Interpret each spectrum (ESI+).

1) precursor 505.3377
83.085	2 <C6H11+>
85.028	1 <C4H5O2+>
89.059	2
93.071	2 <C7H9+>
95.085	2 <C7H11+>
97.064	4 <C6H9O+>
107.086	2 <C8H11+>
109.102	1
111.080	2 <C7H11O+>
111.116	3 <C8H15+>
115.076	1 <C6H11O2+>
125.133	1
129.053	1
133.085	1
135.117	27 <C10H15+>
136.121	3
153.127	82 <C10H17O+>
154.130	8
171.138	100 <C10H19O2+>
172.142	12
177.113	1
189.149	33 <C10H21O3+>
190.152	5
323.261	2
341.270	11
342.271	4
359.280	22 <C20H39O5+>
360.285	4
Result: [M+H]+ of Rha-C10-C10 (C26H48O9); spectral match. CCCCCCCC(CC(=O)O)OC(=O)CC(CCCCCCC)OC1OC(C)C(O)C(O)C1O Isomers are not excluded. Belongs to Lipids and lipid-like molecules > Fatty Acyls. It comes off at 6.4 min.

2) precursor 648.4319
87.044	8 <C4H7O2+>
89.059	4 <C4H9O2+>
103.039	15 <C4H7O3+>
103.074	2
121.065	3 <C8H9O+>
131.070	3 <C6H11O3+>
133.086	6
135.117	3 <C10H15+>
147.066	6
147.117	3 <C11H15+>
161.132	3 <C12H17+>
163.108	2
165.090	4 <C10H13O2+>
175.096	4 <C8H15O4+>
177.113	4
191.094	2 <C11H13NO2+•>
209.118	3 <C12H17O3+>
219.123	2 <C10H19O5+>
221.136	2
247.205	10 <C17H27O+>
271.268	2
291.234	13
335.257	3 <C21H35O3+>
339.269	4
357.279	14
358.279	4
375.290	6
505.262	2
567.284	4
595.381	12 <C33H55O9+>
631.402	12 <C33H59O11+>
632.415	3
645.416	2
646.392	4
646.892	3
648.432	100 <C33H62NO11+ precursor>
Result: Composition C33H62NO11+; not identified further. Estimated probability 0.97. It comes off at 6.5 min.

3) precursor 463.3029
85.099	1
89.060	1
93.068	1
103.038	1
109.100	1 <C8H13+>
133.081	1
137.096	1 <C9H13O+>
156.073	1
165.090	12 <C10H13O2+>
166.094	5
167.099	1
168.105	1
177.094	1
179.036	1
195.111	1
202.096	1
215.090	1 <C8H16NaO5+>
217.119	1 <C12H18NaO2+>
219.219	1
231.148	1
251.194	1
255.174	1
290.257	1
337.160	1
377.196	1
405.264	1
425.339	1
426.355	1
442.343	1
443.347	1
444.337	1
445.260	1
446.318	1
447.294	1
460.789	1
463.303	100 <C25H44NaO6+ precursor>
Result: C25H44NaO6+; most likely C25H44O6 as [M+Na]+. No structure assigned. Class: Benzene and substituted derivatives. Another ion of the same compound would help confirm this. Estimated probability 0.92. It comes off at 6.5 min.

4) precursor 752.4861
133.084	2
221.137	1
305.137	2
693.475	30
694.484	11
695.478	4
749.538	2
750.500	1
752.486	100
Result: No annotation. It comes off at 6.6 min.

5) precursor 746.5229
80.054	2
85.102	4 <C6H13+>
87.044	3 <C4H7O2+>
89.059	12 <C4H9O2+>
103.039	23 <C4H7O3+>
117.090	5 <C6H13O2+>
131.070	3 <C6H11O3+>
133.088	11
147.064	3
169.195	3 <C12H25+>
177.112	5
191.093	4
199.151	2
213.221	3 <C14H29O+>
215.177	2
221.139	3 <C10H21O5+>
235.116	3
257.241	3
261.188	2
302.308	3
309.259	7 <C23H33+>
310.263	2
323.176	3
355.264	14 <C24H35O2+>
356.266	2
373.277	13 <C27H35N+•>
374.281	4
375.259	2
693.480	21 <C36H69O12+>
694.480	3
729.499	7 <C36H73O14+>
730.503	3
743.454	7
743.504	4
744.449	3
746.526	100 <C36H76NO14+ precursor>
Result: Composition C36H76NO14+; not identified further. Class: Carboxylic acids and derivatives. Estimated probability 0.97. It comes off at 6.6 min.

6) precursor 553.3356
87.043	1 <C4H7O2+>
89.061	1
119.088	1
133.086	1
135.120	1
142.025	2
154.134	1
165.097	1
166.092	1
169.050	1 <C8H9O4+>
177.103	1
186.109	1
187.059	2 <C8H11O5+>
190.149	1
205.136	1
211.130	10 <C10H20NaO3+>
215.127	1 <C11H19O4+>
221.179	1
231.212	1
265.160	1
277.216	1 <C18H29O2+>
283.260	1
308.071	1
327.196	1
357.191	10 <C18H29O7+>
358.194	1
407.276	10 <C22H40NaO5+>
408.282	3
433.262	1
493.278	3 <C25H42NaO8+>
517.409	1
533.794	2
550.408	1
551.290	1
551.358	1
553.335	100 <C28H50NaO9+ precursor>
Result: C28H50NaO9+; most likely C28H50O9 as [M+Na]+. No structure assigned. Class: Fatty Acyls. Estimated probability 0.91. It comes off at 6.7 min.
Structure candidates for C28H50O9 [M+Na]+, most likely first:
  CCCCCCC=CCC(CC(=O)OC(CCCCCCC)CC(=O)O)OC1OC(C)C(O)C(O)C1O: 0.12
  CCCCCCCC=CC(CC(=O)O)OC(=O)CC(CCCCCCC)OC1OC(C)C(O)C(O)C1O (in silico): 0.11
  other: 0.77

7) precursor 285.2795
81.071	42
83.086	35 <C6H11+>
93.071	9
95.085	100 <C7H11+>
97.102	63 <C7H13+>
98.105	11
109.101	61 <C8H13+>
111.114	23
121.103	8
123.116	23 <C9H15+>
124.114	10
125.127	13
126.134	28
133.073	14
133.098	12
134.068	7
137.095	10
137.133	38 <C10H17+>
138.136	23
151.149	26 <C11H19+>
154.165	13
165.164	15
179.178	10
185.099	9
209.235	8
219.200	12
248.250	16
250.251	12
254.282	14
266.283	12
267.193	16
268.218	7
268.297	37
269.252	11
269.300	12
285.277	26 <C18H37O2+ precursor>
Result: Composition C18H37O2+; not identified further. Estimated probability 0.95. It comes off at 6.8 min.

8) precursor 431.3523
81.071	1
83.087	1
85.103	1
93.070	1
95.086	2
97.101	2
109.102	1
111.116	1
123.082	2
133.083	1
135.081	1
151.075	62 <C9H11O2+>
152.079	5
165.090	3 <C10H13O2+>
166.096	1
175.110	1
177.090	3 <C11H13O2+>
191.108	4
192.110	1
193.122	1
203.107	3 <C13H15O2+>
204.109	1
205.121	3 <C13H17O2+>
217.122	3 <C14H17O2+>
221.117	9 <C13H17O3+>
222.118	1
231.139	4 <C15H19O2+>
232.142	1
245.151	1
249.260	1
293.284	1
413.340	7 <C28H45O2+>
414.345	1
431.353	100 <C28H47O3+ precursor>
Result: Composition C28H47O3+; not identified further. Class: Prenol lipids. Estimated probability 1.00. It comes off at 6.8 min.

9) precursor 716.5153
80.055	1
85.102	3 <C6H13+>
87.044	3 <C4H7O2+>
89.059	16 <C4H9O2+>
99.116	3 <C7H15+>
103.039	15 <C4H7O3+>
103.073	1
117.092	2
121.084	1
131.071	2 <C6H11O3+>
133.086	8
147.064	4 <C6H11O4+>
147.104	2
161.130	1
163.094	1
175.096	2 <C8H15O4+>
177.113	6
183.213	3
188.100	1
207.124	1
218.107	1
221.137	3 <C10H21O5+>
227.235	2
255.233	6
256.237	2
271.262	4 <C17H35O2+>
309.281	3
367.192	2
663.466	14 <C35H67O11+>
664.465	1
699.492	5
700.502	4
701.494	1
713.460	2
713.510	1
716.516	100 <C35H74NO13+ precursor>
Result: C35H74NO13+; most likely C35H70O13 as [M+NH4]+. No structure assigned. Estimated probability 0.92. It comes off at 6.9 min.
Structure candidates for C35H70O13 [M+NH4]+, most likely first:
  CCCCCCCCCCCCCOCCOCCOCCOCCOCCOCCOCCOCCOCCOCCOCC(=O)O: 0.49
  other: 0.51

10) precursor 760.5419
85.102	5 <C6H13+>
87.044	4 <C4H7O2+>
89.059	14 <C4H9O2+>
97.101	4 <C7H13+>
99.115	2
102.068	4
103.039	19 <C4H7O3+>
103.075	2 <C5H11O2+>
113.133	2 <C8H17+>
117.091	3 <C6H13O2+>
119.069	2 <C5H11O3+>
133.085	15
145.099	2
147.065	6 <C6H11O4+>
163.095	2
166.089	3
175.101	2
177.112	9
183.212	3
184.073	5 <C9H12O4+•>
184.217	3
185.074	2
191.095	2
221.146	2
227.235	2
255.231	4 <C16H31O2+>
271.264	4
279.132	2
297.276	3
309.285	5
577.372	2
707.489	18
708.501	4
743.514	5 <C37H75O14+>
758.548	2
760.544	100 <C37H78NO14+ precursor>
Result: C37H78NO14+; most likely C37H74O14 as [M+NH4]+. No structure assigned. Estimated probability 0.93. It comes off at 6.9 min.
Structure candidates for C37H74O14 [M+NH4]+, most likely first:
  CCCCCCCCCCCCCOCCOCCOCCOCCOCCOCCOCCOCCOCCOCCOCCOCC(=O)O: 0.49
  other: 0.51

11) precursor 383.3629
86.096	9 <C5H12N+>
94.073	1
97.100	1
111.112	1
123.044	1
123.115	2
126.094	1
128.106	21 <C7H14NO+>
129.110	4
135.116	1
137.132	2
145.101	1
145.133	61 <C7H17N2O+>
146.138	4
153.127	1
161.119	1
163.147	1
164.146	1
173.108	1
181.159	1
199.169	2
256.265	1
312.334	1
324.326	6 <C21H42NO+>
325.335	2
341.302	1
341.354	7
342.279	1
363.344	1
364.308	1
365.330	1
366.370	1
373.161	1
376.258	1
381.349	1
383.363	100 <C23H47N2O2+ precursor>
Result: C23H47N2O2+; most likely C23H46N2O2 as [M+H]+. No structure assigned. Estimated probability 0.96. It comes off at 7.0 min.
Structure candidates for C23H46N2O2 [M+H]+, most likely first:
  CCCCCCCCCCCCCCCC(=O)NCCCCCNC(C)=O (in silico): 0.19
  other: 0.81

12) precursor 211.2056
81.070	15 <C6H9+>
83.085	31 <C6H11+>
85.071	6
85.101	100 <C6H13+>
95.085	29 <C7H11+>
96.086	22
97.101	11 <C7H13+>
99.114	11
111.113	11
123.113	16
133.077	10
137.126	8
150.065	8
168.081	28
169.076	11
193.195	12 <C14H25+>
211.206	17 <C14H27O+ precursor>
Result: Composition C14H27O+; not identified further. Estimated probability 0.97. It comes off at 7.1 min.

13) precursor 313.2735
81.069	8 <C6H9+>
83.085	5 <C6H11+>
95.085	8 <C7H11+>
97.102	8 <C7H13+>
107.084	3
109.101	7 <C8H13+>
111.116	7 <C8H15+>
123.115	12
124.120	2
127.109	2
133.104	2
137.132	2
139.148	5 <C10H19+>
141.127	20 <C9H17O+>
142.130	2
147.118	3
149.134	2
151.112	3
153.168	3
161.130	2
165.126	3
165.161	2
169.159	4 <C11H21O+>
181.156	3
183.140	2
207.176	3
235.245	2
245.226	9 <C18H29+>
253.252	20 <C17H33O+>
263.236	17 <C18H31O+>
281.247	19 <C18H33O2+>
282.252	5
299.258	100 <C18H35O3+>
300.263	17
301.265	3
313.275	6 <C19H37O3+ precursor>
Result: C19H37O3+; most likely C19H36O3 as [M+H]+. No structure assigned. Estimated probability 0.94. It comes off at 7.6 min.

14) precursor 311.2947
81.069	18 <C6H9+>
83.085	20 <C6H11+>
85.101	5 <C6H13+>
93.069	7 <C7H9+>
95.085	20 <C7H11+>
97.064	9 <C6H9O+>
97.101	20 <C7H13+>
107.085	11 <C8H11+>
109.101	11 <C8H13+>
111.080	7 <C7H11O+>
111.117	13 <C8H15+>
121.101	22 <C9H13+>
123.116	8 <C9H15+>
125.096	5 <C8H13O+>
125.132	7 <C9H17+>
135.116	24 <C10H15+>
137.132	9 <C10H17+>
139.111	11 <C9H15O+>
149.133	22 <C11H17+>
151.147	5 <C11H19+>
153.127	8 <C10H17O+>
157.123	6 <C9H17O2+>
163.148	15 <C12H19+>
165.164	5 <C12H21+>
171.138	5 <C10H19O2+>
177.164	9
181.159	6 <C12H21O+>
191.180	6
195.175	5 <C13H23O+>
199.169	4 <C12H23O2+>
213.186	5
247.242	74 <C18H31+>
248.246	16
265.253	95 <C18H33O+>
266.257	21
311.294	100 <C20H39O2+ precursor>
Result: Composition C20H39O2+; not identified further. Class: Fatty Acyls. Estimated probability 1.00. It comes off at 7.7 min.

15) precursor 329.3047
81.070	13 <C6H9+>
83.086	14 <C6H11+>
85.101	4 <C6H13+>
93.070	4
95.086	11 <C7H11+>
97.066	6 <C6H9O+>
97.101	18 <C7H13+>
107.085	8 <C8H11+>
109.100	6 <C8H13+>
111.081	4 <C7H11O+>
111.118	6
121.101	17 <C9H13+>
123.116	3 <C9H15+>
125.095	7 <C8H13O+>
125.133	3 <C9H17+>
135.116	19 <C10H15+>
137.132	3 <C10H17+>
139.110	4
149.132	14 <C11H17+>
151.149	3
153.127	4 <C10H17O+>
163.148	6 <C12H19+>
165.166	3
167.143	4 <C11H19O+>
177.164	4 <C13H21+>
181.160	4
191.179	6
213.185	3 <C13H25O2+>
241.212	3
247.243	42 <C18H31+>
248.245	6
265.253	61 <C18H33O+>
266.257	10
311.295	100 <C20H39O2+>
312.299	31
313.300	3
Result: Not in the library, but it fragments like Methyl 12-hydroxyoctadecanoate (CCCCCCC(O)CCCCCCCCCCC(=O)OC) offset by +14.0157 = +CH2. Formula C20H40O3, [M+H]+. Probably one more CH2 (methylated form or homolog); the site is not known. The link is tentative. It comes off at 7.7 min.

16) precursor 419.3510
81.071	2
83.086	1
89.059	1
111.120	2
121.065	4
123.044	1
123.117	2
136.051	8
137.059	73 <C8H9O2+>
138.066	17
139.070	2
139.145	1
149.059	2
149.094	2
150.068	6
151.073	4
161.058	4
163.075	14 <C10H11O2+>
165.088	1
177.091	100 <C11H13O2+>
178.096	9
179.101	2
191.106	39 <C12H15O2+>
192.111	5
195.122	2
205.123	2
206.128	1
262.197	1
361.333	2
400.335	11 <C27H44O2+•>
401.297	1
401.340	15 <C27H45O2+>
402.344	6
405.356	1
417.333	1
419.348	56 <C27H47O3+ precursor>
Result: Composition C27H47O3+; not identified further. Class: Prenol lipids. Estimated probability 1.00. It comes off at 7.7 min.

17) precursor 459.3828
81.068	16
83.085	18 <C6H11+>
95.084	14
107.085	28 <C8H11+>
109.100	33 <C8H13+>
118.083	9
119.086	11 <C9H11+>
121.102	11 <C9H13+>
122.106	11
123.117	13 <C9H15+>
125.129	14
133.103	19
135.115	27
147.117	24 <C11H15+>
149.129	29
151.112	12 <C10H15O+>
161.134	26
165.057	10
165.088	15
175.149	12 <C13H19+>
177.165	25
187.148	17 <C14H19+>
189.165	12
191.104	11
193.158	13 <C13H21O+>
203.181	24
205.120	9
247.203	9
285.249	10
299.062	10
423.361	83 <C30H47O+>
424.370	24 <C30H48O+•>
441.371	100 <C30H49O2+>
442.370	15
443.349	25
459.379	20 <C30H51O3+ precursor>
Result: Composition C30H51O3+; not identified further. Estimated probability 1.00. It comes off at 7.8 min.

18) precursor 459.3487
95.084	4
107.084	3
109.102	5 <C8H13+>
118.086	7
119.086	5 <C9H11+>
121.101	5 <C9H13+>
123.116	5 <C9H15+>
135.115	5
137.096	4 <C9H13O+>
149.097	7
163.113	5
163.151	4
164.080	4
165.092	100 <C10H13O2+>
166.093	7
176.081	4
177.090	8 <C11H13O2+>
177.162	4
189.168	3
191.107	7 <C12H15O2+>
191.181	4
199.110	3
205.121	15
219.136	4
231.135	4
245.148	5
395.336	4
396.336	4
413.341	42 <C28H45O2+>
414.346	10
415.352	4
423.363	6
441.336	38 <C29H45O3+>
442.340	15
443.349	5
459.347	41 <C29H47O4+ precursor>
Result: Composition C29H47O4+; not identified further. Class: Prenol lipids. Estimated probability 1.00. It comes off at 7.8 min.
Structure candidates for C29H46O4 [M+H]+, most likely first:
  CC(=CCCC(C)CCCC(C)CCCC1(C)CCc2c(C)c(O)c(C)c(C)c2O1)C(=O)O (in silico): 0.14
  Cc1c(C)c2c(c(C=O)c1O)CCC(C)(C(=O)CCC(C)CCCC(C)CCCC(C)C)O2: 0.10
  other: 0.76

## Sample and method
Organism: Homo sapiens
Mass spectrometer: maXis impact HD
Extract: 90% ethanol-water
Material: stool (fecal swab)
Method: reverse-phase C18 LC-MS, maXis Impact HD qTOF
Study: American Gut Phase 1 - Metabolomics
